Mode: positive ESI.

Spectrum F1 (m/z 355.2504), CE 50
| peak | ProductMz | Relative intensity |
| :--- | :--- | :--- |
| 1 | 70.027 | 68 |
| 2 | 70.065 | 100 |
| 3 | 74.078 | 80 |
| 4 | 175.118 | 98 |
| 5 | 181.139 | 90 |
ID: Unassigned. Elutes at 780 s.

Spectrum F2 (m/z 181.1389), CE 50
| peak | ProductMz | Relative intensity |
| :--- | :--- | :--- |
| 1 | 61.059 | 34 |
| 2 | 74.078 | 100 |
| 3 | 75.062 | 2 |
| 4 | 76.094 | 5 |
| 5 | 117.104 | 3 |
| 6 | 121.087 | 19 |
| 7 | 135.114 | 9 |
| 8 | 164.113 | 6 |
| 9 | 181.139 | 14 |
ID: Unknown. Elutes at 781 s.

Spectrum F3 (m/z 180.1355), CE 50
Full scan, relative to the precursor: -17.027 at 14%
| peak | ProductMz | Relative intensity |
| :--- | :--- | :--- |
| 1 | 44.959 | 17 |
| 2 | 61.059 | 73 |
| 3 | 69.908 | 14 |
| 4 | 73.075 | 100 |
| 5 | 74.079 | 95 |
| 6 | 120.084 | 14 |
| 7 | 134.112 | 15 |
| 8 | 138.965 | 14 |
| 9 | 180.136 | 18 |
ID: Unknown. Elutes at 785 s.

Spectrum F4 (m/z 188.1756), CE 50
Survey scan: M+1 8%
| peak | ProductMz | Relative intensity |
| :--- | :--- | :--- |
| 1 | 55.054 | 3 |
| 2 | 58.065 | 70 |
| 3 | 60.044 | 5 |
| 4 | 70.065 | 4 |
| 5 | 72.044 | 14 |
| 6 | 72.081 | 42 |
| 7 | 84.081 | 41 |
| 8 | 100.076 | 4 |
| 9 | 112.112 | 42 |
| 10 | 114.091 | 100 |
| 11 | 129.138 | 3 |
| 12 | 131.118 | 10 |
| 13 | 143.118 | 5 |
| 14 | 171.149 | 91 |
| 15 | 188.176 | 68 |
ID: Putatively N8-Acetylspermidine (C9H21N3O, [M+H]+): CC(O)=NCCCCNCCCN. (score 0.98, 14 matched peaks). Elutes at 786 s.
Peak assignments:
- 55.054 C4H7+
- 58.065 C3H8N+
- 60.044 C2H6NO+
- 70.065 C4H8N+
- 72.044 C3H6NO+
- 72.081 C4H10N+
- 84.081 C5H10N+
- 100.076 C5H10NO+ from *CCCN=C(C)O
- 112.112 C7H14N+ (loss of C2H8N2O)
- 114.091 C6H12NO+ from *CCCCN=C(C)O
- 129.138 C7H17N2+ from *CCCCNCCCN
- 131.118 C6H15N2O+ from *NCCCCN=C(C)O
- 143.118 C7H15N2O+ (loss of C2H7N)
- 171.149 C9H19N2O+ (loss of NH3)
- 188.176 C9H22N3O+ precursor

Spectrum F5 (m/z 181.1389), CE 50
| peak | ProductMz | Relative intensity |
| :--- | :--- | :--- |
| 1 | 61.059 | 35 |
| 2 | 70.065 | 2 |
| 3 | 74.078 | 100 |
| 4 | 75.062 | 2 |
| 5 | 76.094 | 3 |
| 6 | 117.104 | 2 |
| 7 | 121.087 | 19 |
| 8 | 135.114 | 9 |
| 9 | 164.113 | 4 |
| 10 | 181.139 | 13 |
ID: No confident match or formula. Elutes at 786 s.

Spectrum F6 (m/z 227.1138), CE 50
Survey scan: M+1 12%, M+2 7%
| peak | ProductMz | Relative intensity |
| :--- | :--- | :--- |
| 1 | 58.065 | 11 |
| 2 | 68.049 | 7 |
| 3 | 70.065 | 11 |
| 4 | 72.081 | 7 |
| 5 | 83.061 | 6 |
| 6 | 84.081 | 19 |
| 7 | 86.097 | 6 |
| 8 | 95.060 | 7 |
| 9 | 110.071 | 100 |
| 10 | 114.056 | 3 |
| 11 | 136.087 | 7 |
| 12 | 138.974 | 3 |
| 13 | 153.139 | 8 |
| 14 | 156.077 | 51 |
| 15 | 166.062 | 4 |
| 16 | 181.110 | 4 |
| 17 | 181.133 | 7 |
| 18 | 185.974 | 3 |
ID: C9H15N4O3+; most likely C9H14N4O3 as [M+H]+. No structure assigned. Elutes at 787 s.
Peak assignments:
- 58.065 C3H8N+
- 68.049 C4H6N+
- 70.065 C4H8N+
- 72.081 C4H10N+
- 83.061 C4H7N2+
- 84.081 C5H10N+
- 86.097 C5H12N+
- 95.060 C5H7N2+
- 110.071 C5H8N3+
- 136.087 C7H10N3+ (loss of C2H5NO3)
- 156.077 C6H10N3O2+ (loss of C3H5NO)
Ranked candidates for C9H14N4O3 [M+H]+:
- Alanylhistidine, CC(N)C(=O)NC(Cc1cnc[nH]1)C(=O)O (0.45)
- Carnosine, NCCC(=O)NC(Cc1cnc[nH]1)C(=O)O (0.04)
- other (0.51)

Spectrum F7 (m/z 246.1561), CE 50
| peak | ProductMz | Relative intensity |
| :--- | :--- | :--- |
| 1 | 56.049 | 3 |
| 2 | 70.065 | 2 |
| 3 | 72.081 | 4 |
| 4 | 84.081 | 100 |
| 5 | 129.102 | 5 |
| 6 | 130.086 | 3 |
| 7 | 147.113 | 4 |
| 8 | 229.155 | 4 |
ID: C9H20N5O3+; most likely C9H19N5O3 as [M+H]+. No structure assigned. Class: Carboxylic acids and derivatives. Elutes at 788 s.
Peak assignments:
- 84.081 C5H10N+
- 129.102 C6H13N2O+

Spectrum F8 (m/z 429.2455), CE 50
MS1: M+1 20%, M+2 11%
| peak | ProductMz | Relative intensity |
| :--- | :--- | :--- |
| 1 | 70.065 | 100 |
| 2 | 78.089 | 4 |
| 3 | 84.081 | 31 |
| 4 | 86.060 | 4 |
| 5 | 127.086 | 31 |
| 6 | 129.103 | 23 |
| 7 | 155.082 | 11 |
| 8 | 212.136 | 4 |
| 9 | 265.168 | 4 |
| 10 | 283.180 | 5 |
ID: C18H33N6O6+; most likely C18H32N6O6 as [M+H]+. No structure assigned. Class: Polypeptides. Elutes at 788 s.
Peak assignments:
- 70.065 C4H8N+
- 84.081 C5H10N+
- 86.060 C4H8NO+
- 127.086 C6H11N2O+
- 129.103 C6H13N2O+
- 155.082 C7H11N2O2+
- 212.136 C5H18N5O4+

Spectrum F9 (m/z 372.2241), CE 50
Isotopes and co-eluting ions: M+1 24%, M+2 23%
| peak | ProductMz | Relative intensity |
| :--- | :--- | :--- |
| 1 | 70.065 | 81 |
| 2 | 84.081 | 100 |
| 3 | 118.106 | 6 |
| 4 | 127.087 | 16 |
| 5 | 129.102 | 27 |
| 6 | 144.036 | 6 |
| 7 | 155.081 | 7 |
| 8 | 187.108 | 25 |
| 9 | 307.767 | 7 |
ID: C16H30N5O5+; most likely C16H29N5O5 as [M+H]+. No structure assigned. Elutes at 788 s.
Peak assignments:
- 70.065 C4H8N+
- 84.081 C5H10N+
- 127.087 C6H11N2O+
- 129.102 C6H13N2O+
- 155.081 C7H11N2O2+
- 187.108 C8H15N2O3+
Ranked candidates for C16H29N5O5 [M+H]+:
- CC(NC(=O)C1CCCN1C(=O)CNC(=O)C(N)CCCCN)C(=O)O (in silico) (0.22)
- other (0.78)

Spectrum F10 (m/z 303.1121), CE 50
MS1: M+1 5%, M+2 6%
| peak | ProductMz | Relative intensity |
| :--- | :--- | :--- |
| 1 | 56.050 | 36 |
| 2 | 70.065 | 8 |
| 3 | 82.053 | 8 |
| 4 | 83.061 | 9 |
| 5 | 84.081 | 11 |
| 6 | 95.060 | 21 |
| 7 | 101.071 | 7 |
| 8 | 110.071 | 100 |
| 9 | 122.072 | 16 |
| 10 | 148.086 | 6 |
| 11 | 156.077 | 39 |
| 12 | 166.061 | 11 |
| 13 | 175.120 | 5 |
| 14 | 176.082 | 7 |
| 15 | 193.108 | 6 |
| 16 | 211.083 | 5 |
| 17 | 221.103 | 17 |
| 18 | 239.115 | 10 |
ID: C11H19N4O4S+; most likely C11H18N4O4S as [M+H]+. No structure assigned. Elutes at 789 s.
Peak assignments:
- 56.050 C3H6N+
- 70.065 C4H8N+
- 83.061 C4H7N2+
- 84.081 C5H10N+
- 95.060 C5H7N2+
- 101.071 C4H9N2O+
- 110.071 C5H8N3+
- 122.072 C6H8N3+
- 148.086 C8H10N3+
- 156.077 C6H10N3O2+
- 166.061 C7H8N3O2+
- 175.120 C6H15N4O2+
- 176.082 C9H10N3O+
- 193.108 C9H13N4O+
- 211.083 C8H11N4O3+ (loss of C3H8OS)
- 221.103 C10H13N4O2+ (loss of CH6O2S)
Ranked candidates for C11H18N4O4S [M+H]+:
- CS(=O)CCC(N)C(=O)NC(Cc1cnc[nH]1)C(=O)O (in silico) (0.22)
- other (0.78)

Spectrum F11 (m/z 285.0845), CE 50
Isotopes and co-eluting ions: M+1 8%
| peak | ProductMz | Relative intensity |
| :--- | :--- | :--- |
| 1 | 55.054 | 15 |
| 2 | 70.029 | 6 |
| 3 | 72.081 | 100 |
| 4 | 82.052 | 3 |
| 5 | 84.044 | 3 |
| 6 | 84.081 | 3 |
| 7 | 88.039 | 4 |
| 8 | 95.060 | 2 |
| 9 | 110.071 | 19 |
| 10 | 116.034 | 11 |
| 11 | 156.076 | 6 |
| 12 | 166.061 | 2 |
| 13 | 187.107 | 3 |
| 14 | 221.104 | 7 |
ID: C8H18N2O7P+; most likely C8H17N2O7P as [M+H]+. No structure assigned. Elutes at 790 s.
Peak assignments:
- 55.054 C4H7+
- 70.029 C3H4NO+
- 72.081 C4H10N+
- 88.039 C3H6NO2+
- 116.034 C4H6NO3+
Ranked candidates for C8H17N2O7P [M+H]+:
- CC(C)C(N)C(=O)NC(COP(=O)(O)O)C(=O)O (in silico) (0.22)
- other (0.78)

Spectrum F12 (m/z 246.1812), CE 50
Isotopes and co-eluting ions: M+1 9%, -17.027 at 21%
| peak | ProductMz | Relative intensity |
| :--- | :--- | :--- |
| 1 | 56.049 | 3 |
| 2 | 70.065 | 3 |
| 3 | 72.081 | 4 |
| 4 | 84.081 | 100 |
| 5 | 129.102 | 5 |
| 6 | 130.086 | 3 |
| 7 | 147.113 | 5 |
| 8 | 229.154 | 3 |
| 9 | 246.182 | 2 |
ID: C11H24N3O3+; most likely C11H23N3O3 as [M+H]+. No structure assigned. Class: Carboxylic acids and derivatives. Elutes at 790 s.
Peak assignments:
- 84.081 C5H10N+
- 129.102 C6H13N2O+
- 147.113 C6H15N2O2+ (loss of C5H9NO)
- 246.182 C11H24N3O3+ precursor
Ranked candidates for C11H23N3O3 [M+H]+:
- Lysylvaline, CC(C)C(NC(=O)C(N)CCCCN)C(=O)O (0.30)
- Valyllysine, CC(C)C(N)C(=O)NC(CCCCN)C(=O)O (0.05)
- other (0.65)

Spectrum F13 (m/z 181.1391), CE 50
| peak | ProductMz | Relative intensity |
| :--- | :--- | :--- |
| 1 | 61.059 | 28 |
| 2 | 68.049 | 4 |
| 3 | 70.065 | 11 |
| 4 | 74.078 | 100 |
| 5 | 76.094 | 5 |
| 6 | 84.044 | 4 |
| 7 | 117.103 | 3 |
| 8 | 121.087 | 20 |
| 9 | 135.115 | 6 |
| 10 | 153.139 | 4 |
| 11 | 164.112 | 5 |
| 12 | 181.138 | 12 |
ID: No annotation. Elutes at 791 s.

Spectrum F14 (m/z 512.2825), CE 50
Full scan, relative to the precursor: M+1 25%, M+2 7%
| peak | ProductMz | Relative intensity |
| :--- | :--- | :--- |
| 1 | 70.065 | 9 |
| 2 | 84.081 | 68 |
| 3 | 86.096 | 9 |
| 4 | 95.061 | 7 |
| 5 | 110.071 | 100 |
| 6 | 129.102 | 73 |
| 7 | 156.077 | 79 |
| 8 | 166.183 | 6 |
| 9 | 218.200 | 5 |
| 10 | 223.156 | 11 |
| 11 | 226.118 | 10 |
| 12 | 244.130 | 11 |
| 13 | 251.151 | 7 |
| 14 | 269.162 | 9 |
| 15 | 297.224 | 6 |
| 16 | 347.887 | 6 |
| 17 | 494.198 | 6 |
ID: C22H38N7O7+; most likely C22H37N7O7 as [M+H]+. No structure assigned. Class: Polypeptides. Elutes at 791 s.
Peak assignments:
- 70.065 C4H8N+
- 84.081 C5H10N+
- 86.096 C5H12N+
- 95.061 C5H7N2+
- 110.071 C5H8N3+
- 129.102 C6H13N2O+
- 156.077 C6H10N3O2+
- 223.156 C11H19N4O+
- 226.118 C10H16N3O3+
- 251.151 C12H19N4O2+
- 269.162 C12H21N4O3+
- 297.224 C10H29N6O4+

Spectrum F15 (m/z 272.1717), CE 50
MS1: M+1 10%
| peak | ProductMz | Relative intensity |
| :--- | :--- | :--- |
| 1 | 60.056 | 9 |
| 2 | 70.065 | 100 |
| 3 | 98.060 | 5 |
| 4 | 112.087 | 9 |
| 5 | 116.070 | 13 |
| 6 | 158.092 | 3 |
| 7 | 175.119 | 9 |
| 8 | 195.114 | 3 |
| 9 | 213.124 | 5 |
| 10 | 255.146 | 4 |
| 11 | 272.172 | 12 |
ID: C11H22N5O3+; most likely C11H21N5O3 as [M+H]+. No structure assigned. Class: Carboxylic acids and derivatives. Elutes at 794 s.
Peak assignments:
- 70.065 C4H8N+
- 98.060 C5H8NO+
- 112.087 C5H10N3+
- 116.070 C5H10NO2+
- 175.119 C6H15N4O2+ (loss of C5H7NO)
- 213.124 C10H17N2O3+ (loss of CH5N3)
- 272.172 C11H22N5O3+ precursor
Ranked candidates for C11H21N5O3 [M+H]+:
- NC(N)=NCCCC(N)C(=O)N1CCCC1C(=O)O (0.40)
- Prolylarginine, N=C(N)NCCCC(NC(=O)C1CCCN1)C(=O)O (0.07)
- other (0.53)

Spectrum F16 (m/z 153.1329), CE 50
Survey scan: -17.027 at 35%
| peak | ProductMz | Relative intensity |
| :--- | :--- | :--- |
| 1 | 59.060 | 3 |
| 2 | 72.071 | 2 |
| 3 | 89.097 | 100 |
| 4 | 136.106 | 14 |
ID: No annotation. Elutes at 794 s.

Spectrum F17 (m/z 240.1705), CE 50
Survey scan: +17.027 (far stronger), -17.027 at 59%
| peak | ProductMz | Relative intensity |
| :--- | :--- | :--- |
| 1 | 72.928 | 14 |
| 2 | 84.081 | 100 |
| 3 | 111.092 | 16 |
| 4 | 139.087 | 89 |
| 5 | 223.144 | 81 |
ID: C12H22N3O2+; most likely C12H21N3O2 as [M+H]+. No structure assigned. Elutes at 795 s.
Peak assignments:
- 84.081 C5H10N+
- 111.092 C6H11N2+
- 139.087 C7H11N2O+
- 223.144 C12H19N2O2+ (loss of NH3)

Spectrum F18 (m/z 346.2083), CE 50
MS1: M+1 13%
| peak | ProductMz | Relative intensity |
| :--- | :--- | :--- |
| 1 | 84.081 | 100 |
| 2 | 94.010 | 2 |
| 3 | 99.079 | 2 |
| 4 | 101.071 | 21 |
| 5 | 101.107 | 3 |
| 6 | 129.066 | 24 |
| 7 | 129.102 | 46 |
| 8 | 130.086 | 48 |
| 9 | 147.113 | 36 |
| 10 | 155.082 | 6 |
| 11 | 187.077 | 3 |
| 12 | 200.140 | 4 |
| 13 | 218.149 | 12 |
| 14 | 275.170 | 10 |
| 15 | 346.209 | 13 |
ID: C14H28N5O5+; most likely C14H27N5O5 as [M+H]+. No structure assigned. Class: Polypeptides. Elutes at 796 s.
Peak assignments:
- 84.081 C5H10N+
- 101.071 C4H9N2O+
- 129.066 C5H9N2O2+
- 129.102 C6H13N2O+
- 130.086 C6H12NO2+
- 147.113 C6H15N2O2+
- 155.082 C7H11N2O2+
- 218.149 C9H20N3O3+
- 346.209 C14H28N5O5+ precursor
Ranked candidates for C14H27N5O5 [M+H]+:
- CC(N)C(=O)NCC(=O)NC(C)C(=O)NC(CCCCN)C(=O)O (in silico) (0.18)
- other (0.82)

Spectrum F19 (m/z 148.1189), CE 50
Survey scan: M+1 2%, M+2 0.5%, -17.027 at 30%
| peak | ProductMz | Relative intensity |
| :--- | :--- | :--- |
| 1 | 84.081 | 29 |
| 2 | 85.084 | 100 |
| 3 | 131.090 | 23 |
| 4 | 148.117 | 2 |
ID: No confident match or formula. Elutes at 796 s.

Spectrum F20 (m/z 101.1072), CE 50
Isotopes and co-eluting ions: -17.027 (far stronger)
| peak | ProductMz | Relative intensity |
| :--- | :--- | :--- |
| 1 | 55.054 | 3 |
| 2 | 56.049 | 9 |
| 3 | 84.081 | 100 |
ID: C5H13N2+; most likely C5H12N2 as [M+H]+. No structure assigned. Elutes at 796 s.
Peak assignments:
- 56.049 C3H6N+ (loss of C2H7N)
- 84.081 C5H10N+ (loss of NH3)
Ranked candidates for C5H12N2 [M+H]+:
- piperidin-3-amine, NC1CCCNC1 (0.17)
- piperidin-4-amine, NC1CCNCC1 (0.12)
- NCC1CCCN1 (0.11)
- other (0.60)

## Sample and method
Instrument: Thermo Orbitrap Exploris 240
Run type: pooled QC
Sample metadata: material: Bacterial cells
Dataset: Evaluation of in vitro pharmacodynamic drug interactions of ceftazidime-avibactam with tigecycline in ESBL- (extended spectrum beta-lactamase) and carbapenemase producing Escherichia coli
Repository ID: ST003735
